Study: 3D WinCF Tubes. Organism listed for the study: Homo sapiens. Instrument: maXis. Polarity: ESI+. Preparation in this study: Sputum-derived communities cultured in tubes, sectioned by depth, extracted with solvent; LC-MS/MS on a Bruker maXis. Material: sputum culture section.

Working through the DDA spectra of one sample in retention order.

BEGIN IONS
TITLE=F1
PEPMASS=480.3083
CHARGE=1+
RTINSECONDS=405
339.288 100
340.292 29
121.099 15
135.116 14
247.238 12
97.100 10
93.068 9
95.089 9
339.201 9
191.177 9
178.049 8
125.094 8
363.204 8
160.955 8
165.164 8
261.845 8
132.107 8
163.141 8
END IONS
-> Fragments are those of a lysophosphatidylethanolamine. Mass fits LPE 18:1, C23H46NO7P, as [M+H]+. Double-bond position and branching are not determined.
Peak formulas, by exact mass: 339.288: C21H39O3+; 178.049: C9H8NO3+; 165.164: C12H21+; 135.116: C10H15+; 97.100: C7H13+; 93.068: C7H9+

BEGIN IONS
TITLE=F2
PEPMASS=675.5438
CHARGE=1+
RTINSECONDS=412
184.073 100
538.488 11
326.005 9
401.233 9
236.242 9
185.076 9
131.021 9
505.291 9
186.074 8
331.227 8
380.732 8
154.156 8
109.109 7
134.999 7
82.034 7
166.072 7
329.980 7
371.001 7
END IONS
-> Lipid: SM 32:1;O2 (C37H75N2O6P, [M+H]+).

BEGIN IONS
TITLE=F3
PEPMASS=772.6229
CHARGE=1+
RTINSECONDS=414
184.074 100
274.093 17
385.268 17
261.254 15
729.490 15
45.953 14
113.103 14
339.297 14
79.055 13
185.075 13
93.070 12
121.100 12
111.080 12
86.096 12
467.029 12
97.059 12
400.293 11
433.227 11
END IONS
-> [M+H]+ of PC O-36:2, C44H86NO7P (rule-based lipid annotation).
Peak formulas, by exact mass: 400.293: C22H43NO3P+; 385.268: C18H42O6P+; 121.100: C9H13+; 111.080: C7H11O+; 93.070: C7H9+; 86.096: C5H12N+; 79.055: C6H7+

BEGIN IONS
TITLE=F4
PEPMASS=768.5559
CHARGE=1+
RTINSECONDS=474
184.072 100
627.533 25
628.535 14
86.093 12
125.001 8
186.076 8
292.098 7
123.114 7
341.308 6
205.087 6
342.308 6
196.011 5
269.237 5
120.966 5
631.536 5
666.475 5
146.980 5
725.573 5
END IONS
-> The ion is C43H79NO8P+. Likely class: Glycerophospholipids. Confidence 0.95.
Peak formulas, by exact mass: 628.535: C37H75NO4P+; 627.533: C41H71O4+; 292.098: C18H14NO3+; 205.087: C12H13O3+; 125.001: C2H6O4P+

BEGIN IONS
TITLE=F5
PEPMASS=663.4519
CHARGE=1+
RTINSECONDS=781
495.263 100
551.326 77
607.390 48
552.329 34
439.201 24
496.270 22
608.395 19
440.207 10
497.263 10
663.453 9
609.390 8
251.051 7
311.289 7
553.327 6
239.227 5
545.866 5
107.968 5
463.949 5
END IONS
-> Formula C42H63O4P, ion [M+H]+. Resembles Tris(2,4-di-tert-butylphenyl)phosphate (CC(C)(C)c1ccc(OP(=O)(Oc2ccc(C(C)(C)C)cc2C(C)(C)C)Oc2ccc(C(C)(C)C)cc2C(C)(C)C)c(C(C)(C)C)c1) but not peak for peak; possibly an isomer. Compound class: Organic acids and derivatives / Organic phosphoric acids and derivatives.
Peak formulas, by exact mass: 607.390: C38H56O4P+ (loss of C4H8); 551.326: C34H48O4P+; 495.263: C30H40O4P+; 439.201: C26H32O4P+
